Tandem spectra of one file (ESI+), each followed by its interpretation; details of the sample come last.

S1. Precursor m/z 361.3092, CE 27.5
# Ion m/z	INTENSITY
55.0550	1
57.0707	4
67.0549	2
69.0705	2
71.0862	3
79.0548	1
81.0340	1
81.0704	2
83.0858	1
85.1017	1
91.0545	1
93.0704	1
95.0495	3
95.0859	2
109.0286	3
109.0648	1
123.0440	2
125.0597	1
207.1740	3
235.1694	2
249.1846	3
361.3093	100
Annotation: Ion formula C24H41O2+; adduct and structure open.
Fragment ions: 361.3093 C24H41O2+ (precursor) | 249.1846 C16H25O2+ | 235.1694 C15H23O2+ | 207.1740 C14H23O+ | 125.0597 C7H9O2+ | 123.0440 C7H7O2+ | 109.0648 C7H9O+ | 109.0286 C6H5O2+ | 95.0859 C7H11+ | 95.0495 C6H7O+ | 93.0704 C7H9+ | 91.0545 C7H7+ | 85.1017 C6H13+ | 83.0858 C6H11+ | 81.0704 C6H9+ | 81.0340 C5H5O+ | 79.0548 C6H7+ | 71.0862 C5H11+ | 69.0705 C5H9+ | 67.0549 C5H7+ | 57.0707 C4H9+ | 55.0550 C4H7+

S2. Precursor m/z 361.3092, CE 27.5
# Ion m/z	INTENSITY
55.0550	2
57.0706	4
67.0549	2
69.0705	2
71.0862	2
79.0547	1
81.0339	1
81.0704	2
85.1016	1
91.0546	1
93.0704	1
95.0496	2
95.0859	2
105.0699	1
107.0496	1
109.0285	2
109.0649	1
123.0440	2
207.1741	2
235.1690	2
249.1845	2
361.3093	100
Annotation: Ion formula C24H41O2+; adduct and structure open.
Fragment ions: 361.3093 C24H41O2+ (precursor) | 249.1845 C16H25O2+ | 235.1690 C15H23O2+ | 207.1741 C14H23O+ | 123.0440 C7H7O2+ | 109.0649 C7H9O+ | 109.0285 C6H5O2+ | 107.0496 C7H7O+ | 105.0699 C8H9+ | 95.0859 C7H11+ | 95.0496 C6H7O+ | 93.0704 C7H9+ | 91.0546 C7H7+ | 85.1016 C6H13+ | 81.0704 C6H9+ | 81.0339 C5H5O+ | 79.0547 C6H7+ | 71.0862 C5H11+ | 69.0705 C5H9+ | 67.0549 C5H7+ | 57.0706 C4H9+ | 55.0550 C4H7+

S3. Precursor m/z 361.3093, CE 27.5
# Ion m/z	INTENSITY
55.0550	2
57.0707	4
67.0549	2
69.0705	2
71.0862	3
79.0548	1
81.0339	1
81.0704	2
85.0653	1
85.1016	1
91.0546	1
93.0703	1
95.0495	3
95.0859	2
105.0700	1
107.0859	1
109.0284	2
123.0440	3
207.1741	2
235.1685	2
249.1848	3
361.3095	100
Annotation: Ion formula C24H41O2+; adduct and structure open.
Fragment ions: 361.3095 C24H41O2+ (precursor) | 249.1848 C16H25O2+ | 235.1685 C15H23O2+ | 207.1741 C14H23O+ | 123.0440 C7H7O2+ | 109.0284 C6H5O2+ | 107.0859 C8H11+ | 105.0700 C8H9+ | 95.0859 C7H11+ | 95.0495 C6H7O+ | 93.0703 C7H9+ | 91.0546 C7H7+ | 85.1016 C6H13+ | 85.0653 C5H9O+ | 81.0704 C6H9+ | 81.0339 C5H5O+ | 79.0548 C6H7+ | 71.0862 C5H11+ | 69.0705 C5H9+ | 67.0549 C5H7+ | 57.0707 C4H9+ | 55.0550 C4H7+

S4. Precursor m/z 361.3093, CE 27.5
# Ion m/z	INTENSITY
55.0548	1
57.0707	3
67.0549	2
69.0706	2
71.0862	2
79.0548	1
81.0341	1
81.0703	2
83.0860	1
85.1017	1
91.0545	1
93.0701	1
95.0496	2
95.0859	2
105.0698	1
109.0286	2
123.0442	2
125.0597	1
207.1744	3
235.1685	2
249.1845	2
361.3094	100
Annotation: Ion formula C24H41O2+; adduct and structure open.
Fragment ions: 361.3094 C24H41O2+ (precursor) | 249.1845 C16H25O2+ | 207.1744 C14H23O+ | 125.0597 C7H9O2+ | 123.0442 C7H7O2+ | 109.0286 C6H5O2+ | 105.0698 C8H9+ | 95.0859 C7H11+ | 95.0496 C6H7O+ | 93.0701 C7H9+ | 91.0545 C7H7+ | 85.1017 C6H13+ | 83.0860 C6H11+ | 81.0703 C6H9+ | 81.0341 C5H5O+ | 79.0548 C6H7+ | 71.0862 C5H11+ | 69.0706 C5H9+ | 67.0549 C5H7+ | 57.0707 C4H9+ | 55.0548 C4H7+

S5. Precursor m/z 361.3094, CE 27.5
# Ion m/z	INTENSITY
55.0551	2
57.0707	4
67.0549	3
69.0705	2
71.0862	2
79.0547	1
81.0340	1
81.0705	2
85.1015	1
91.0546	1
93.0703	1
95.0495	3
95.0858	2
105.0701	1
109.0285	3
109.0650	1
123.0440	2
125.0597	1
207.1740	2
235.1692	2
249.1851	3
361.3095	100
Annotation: Ion formula C24H41O2+; adduct and structure open.
Fragment ions: 361.3095 C24H41O2+ (precursor) | 249.1851 C16H25O2+ | 235.1692 C15H23O2+ | 207.1740 C14H23O+ | 125.0597 C7H9O2+ | 123.0440 C7H7O2+ | 109.0650 C7H9O+ | 109.0285 C6H5O2+ | 105.0701 C8H9+ | 95.0858 C7H11+ | 95.0495 C6H7O+ | 93.0703 C7H9+ | 91.0546 C7H7+ | 85.1015 C6H13+ | 81.0705 C6H9+ | 81.0340 C5H5O+ | 79.0547 C6H7+ | 71.0862 C5H11+ | 69.0705 C5H9+ | 67.0549 C5H7+ | 57.0707 C4H9+ | 55.0551 C4H7+

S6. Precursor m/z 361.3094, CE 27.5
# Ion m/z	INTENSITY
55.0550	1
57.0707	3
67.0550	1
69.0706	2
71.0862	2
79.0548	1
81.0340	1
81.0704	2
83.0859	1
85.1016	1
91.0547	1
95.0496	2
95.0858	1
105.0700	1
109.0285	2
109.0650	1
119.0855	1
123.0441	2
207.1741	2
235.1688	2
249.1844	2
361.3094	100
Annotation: Ion formula C24H41O2+; adduct and structure open.
Fragment ions: 361.3094 C24H41O2+ (precursor) | 249.1844 C16H25O2+ | 235.1688 C15H23O2+ | 207.1741 C14H23O+ | 123.0441 C7H7O2+ | 119.0855 C9H11+ | 109.0650 C7H9O+ | 109.0285 C6H5O2+ | 105.0700 C8H9+ | 95.0858 C7H11+ | 95.0496 C6H7O+ | 91.0547 C7H7+ | 85.1016 C6H13+ | 83.0859 C6H11+ | 81.0704 C6H9+ | 81.0340 C5H5O+ | 79.0548 C6H7+ | 71.0862 C5H11+ | 69.0706 C5H9+ | 67.0550 C5H7+ | 57.0707 C4H9+ | 55.0550 C4H7+

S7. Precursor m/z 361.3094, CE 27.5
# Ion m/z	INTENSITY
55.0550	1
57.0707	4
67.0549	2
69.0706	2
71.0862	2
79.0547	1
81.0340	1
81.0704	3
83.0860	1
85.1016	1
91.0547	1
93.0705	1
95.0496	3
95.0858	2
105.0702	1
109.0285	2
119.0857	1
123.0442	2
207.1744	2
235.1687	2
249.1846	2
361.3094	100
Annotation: Ion formula C24H41O2+; adduct and structure open.
Fragment ions: 361.3094 C24H41O2+ (precursor) | 249.1846 C16H25O2+ | 235.1687 C15H23O2+ | 207.1744 C14H23O+ | 123.0442 C7H7O2+ | 119.0857 C9H11+ | 109.0285 C6H5O2+ | 105.0702 C8H9+ | 95.0858 C7H11+ | 95.0496 C6H7O+ | 93.0705 C7H9+ | 91.0547 C7H7+ | 85.1016 C6H13+ | 83.0860 C6H11+ | 81.0704 C6H9+ | 81.0340 C5H5O+ | 79.0547 C6H7+ | 71.0862 C5H11+ | 69.0706 C5H9+ | 67.0549 C5H7+ | 57.0707 C4H9+ | 55.0550 C4H7+

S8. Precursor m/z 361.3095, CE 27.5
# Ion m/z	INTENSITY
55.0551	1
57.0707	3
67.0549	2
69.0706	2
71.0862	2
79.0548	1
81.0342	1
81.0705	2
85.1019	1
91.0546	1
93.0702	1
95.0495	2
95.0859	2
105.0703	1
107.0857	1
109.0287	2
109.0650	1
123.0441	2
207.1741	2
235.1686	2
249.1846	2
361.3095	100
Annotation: Ion formula C24H41O2+; adduct and structure open.
Fragment ions: 361.3095 C24H41O2+ (precursor) | 249.1846 C16H25O2+ | 235.1686 C15H23O2+ | 207.1741 C14H23O+ | 123.0441 C7H7O2+ | 109.0650 C7H9O+ | 109.0287 C6H5O2+ | 107.0857 C8H11+ | 105.0703 C8H9+ | 95.0859 C7H11+ | 95.0495 C6H7O+ | 93.0702 C7H9+ | 91.0546 C7H7+ | 85.1019 C6H13+ | 81.0705 C6H9+ | 81.0342 C5H5O+ | 79.0548 C6H7+ | 71.0862 C5H11+ | 69.0706 C5H9+ | 67.0549 C5H7+ | 57.0707 C4H9+ | 55.0551 C4H7+

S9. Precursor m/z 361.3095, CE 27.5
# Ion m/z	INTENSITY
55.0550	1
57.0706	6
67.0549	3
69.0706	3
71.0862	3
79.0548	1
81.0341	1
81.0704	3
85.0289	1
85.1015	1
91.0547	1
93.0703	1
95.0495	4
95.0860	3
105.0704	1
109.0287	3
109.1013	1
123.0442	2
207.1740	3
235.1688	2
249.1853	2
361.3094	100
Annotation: Ion formula C24H41O2+; adduct and structure open.
Fragment ions: 361.3094 C24H41O2+ (precursor) | 249.1853 C16H25O2+ | 235.1688 C15H23O2+ | 207.1740 C14H23O+ | 123.0442 C7H7O2+ | 109.1013 C8H13+ | 109.0287 C6H5O2+ | 105.0704 C8H9+ | 95.0860 C7H11+ | 95.0495 C6H7O+ | 93.0703 C7H9+ | 91.0547 C7H7+ | 85.1015 C6H13+ | 85.0289 C4H5O2+ | 81.0704 C6H9+ | 81.0341 C5H5O+ | 79.0548 C6H7+ | 71.0862 C5H11+ | 69.0706 C5H9+ | 67.0549 C5H7+ | 57.0706 C4H9+ | 55.0550 C4H7+

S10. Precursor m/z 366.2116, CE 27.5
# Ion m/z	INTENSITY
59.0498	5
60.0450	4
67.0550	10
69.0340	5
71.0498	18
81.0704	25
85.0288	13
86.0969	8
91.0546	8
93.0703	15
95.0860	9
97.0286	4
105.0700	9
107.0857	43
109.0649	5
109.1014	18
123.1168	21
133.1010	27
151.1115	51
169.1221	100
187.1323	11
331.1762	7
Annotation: Ion formula C16H32NO8+; adduct and structure open.
Fragment ions: 331.1762 C16H27O7+ (H2O + NH3 lost) | 187.1323 C10H19O3+ | 169.1221 C10H17O2+ | 151.1115 C10H15O+ | 133.1010 C10H13+ | 123.1168 C9H15+ | 109.1014 C8H13+ | 109.0649 C7H9O+ | 107.0857 C8H11+ | 105.0700 C8H9+ | 97.0286 C5H5O2+ | 95.0860 C7H11+ | 93.0703 C7H9+ | 91.0546 C7H7+ | 85.0288 C4H5O2+ | 81.0704 C6H9+ | 71.0498 C4H7O+ | 69.0340 C4H5O+ | 67.0550 C5H7+ | 59.0498 C3H7O+

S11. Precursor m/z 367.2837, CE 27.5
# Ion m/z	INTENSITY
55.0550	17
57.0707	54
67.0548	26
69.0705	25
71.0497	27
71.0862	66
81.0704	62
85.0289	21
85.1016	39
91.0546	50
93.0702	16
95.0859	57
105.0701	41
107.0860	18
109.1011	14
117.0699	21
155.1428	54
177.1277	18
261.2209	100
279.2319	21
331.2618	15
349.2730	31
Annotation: Ion formula C22H39O4+; adduct and structure open.
Fragment ions: 349.2730 C22H37O3+ (H2O lost) | 279.2319 C18H31O2+ (C4H8O2 lost) | 261.2209 C18H29O+ | 177.1277 C12H17O+ | 155.1428 C10H19O+ | 117.0699 C9H9+ | 109.1011 C8H13+ | 107.0860 C8H11+ | 105.0701 C8H9+ | 95.0859 C7H11+ | 93.0702 C7H9+ | 91.0546 C7H7+ | 85.1016 C6H13+ | 85.0289 C4H5O2+ | 81.0704 C6H9+ | 71.0862 C5H11+ | 71.0497 C4H7O+ | 69.0705 C5H9+ | 67.0548 C5H7+ | 57.0707 C4H9+ | 55.0550 C4H7+

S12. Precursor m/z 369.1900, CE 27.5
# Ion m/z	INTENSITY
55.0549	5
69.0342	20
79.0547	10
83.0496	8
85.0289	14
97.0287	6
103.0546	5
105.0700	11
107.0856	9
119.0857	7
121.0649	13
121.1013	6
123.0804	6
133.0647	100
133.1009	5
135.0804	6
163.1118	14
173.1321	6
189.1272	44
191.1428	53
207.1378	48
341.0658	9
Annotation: Ion formula C19H29O7+; adduct and structure open.
Fragment ions: 207.1378 C13H19O2+ | 191.1428 C13H19O+ | 189.1272 C13H17O+ | 173.1321 C13H17+ | 163.1118 C11H15O+ | 135.0804 C9H11O+ | 133.1009 C10H13+ | 133.0647 C9H9O+ | 123.0804 C8H11O+ | 121.1013 C9H13+ | 121.0649 C8H9O+ | 119.0857 C9H11+ | 107.0856 C8H11+ | 105.0700 C8H9+ | 103.0546 C8H7+ | 97.0287 C5H5O2+ | 85.0289 C4H5O2+ | 83.0496 C5H7O+ | 79.0547 C6H7+ | 69.0342 C4H5O+ | 55.0549 C4H7+

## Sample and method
Organism listed for the study: Houttuynia cordata
Mass spectrometer: Q Exactive
Data set: Reference metabolome of Houttuynia cordata, several tissues, redundant spectra removed
